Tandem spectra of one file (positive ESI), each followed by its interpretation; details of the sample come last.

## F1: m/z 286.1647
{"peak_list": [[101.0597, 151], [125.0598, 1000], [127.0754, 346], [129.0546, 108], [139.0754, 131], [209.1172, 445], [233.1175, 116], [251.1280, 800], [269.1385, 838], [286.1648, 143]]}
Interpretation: C14H24NO5+; most likely C14H20O5 as [M+NH4]+. No structure assigned. (p = 0.99). tR 182 s.
Assigned peaks: 101.0597 = C5H9O2+; 125.0598 = C7H9O2+; 127.0754 = C7H11O2+; 129.0546 = C6H9O3+; 139.0754 = C8H11O2+; 209.1172 = C12H17O3+ (C2H7NO2 lost); 233.1175 = C14H17O3+ (2 H2O + NH3 lost); 251.1280 = C14H19O4+ (H2O + NH3 lost); 269.1385 = C14H21O5+ (NH3 lost); 286.1648 = C14H24NO5+ precursor
Chance of each structure for C14H20O5 [M+NH4]+: 0.47 CC1(C2CCC(C3(C)CCC(=O)O3)O2)CCC(=O)O1; 0.53 none of these

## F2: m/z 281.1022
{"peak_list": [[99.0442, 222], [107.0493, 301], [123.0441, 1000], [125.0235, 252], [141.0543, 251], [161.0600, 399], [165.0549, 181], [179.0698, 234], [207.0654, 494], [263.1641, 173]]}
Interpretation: Composition C14H17O6+; not identified further. (p = 0.98). tR 183 s.
Assigned peaks: 99.0442 = C5H7O2+; 107.0493 = C7H7O+; 123.0441 = C7H7O2+; 125.0235 = C6H5O3+; 141.0543 = C7H9O3+; 161.0600 = C10H9O2+; 165.0549 = C9H9O3+; 179.0698 = C10H11O3+; 207.0654 = C11H11O4+ (C3H6O2 lost)

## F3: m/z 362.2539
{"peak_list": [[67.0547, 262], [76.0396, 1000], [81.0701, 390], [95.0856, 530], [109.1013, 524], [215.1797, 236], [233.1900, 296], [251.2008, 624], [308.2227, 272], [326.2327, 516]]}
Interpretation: Composition C18H36NO6+; not identified further. Likely class: Carboxylic acids and derivatives. (p = 1.00). tR 183 s.
Assigned peaks: 67.0547 = C5H7+; 76.0396 = C2H6NO2+; 81.0701 = C6H9+; 95.0856 = C7H11+; 109.1013 = C8H13+; 215.1797 = C16H23+; 233.1900 = C16H25O+; 251.2008 = C16H27O2+; 308.2227 = C18H30NO3+ (3 H2O lost); 326.2327 = C18H32NO4+ (2 H2O lost)

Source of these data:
Organism: Homo sapiens
Instrument: Q Exactive
Sample metadata: material: skin swab
Study: Pharm vs Control Skin study
Keywords: Skin, Metabolomics, Drugs
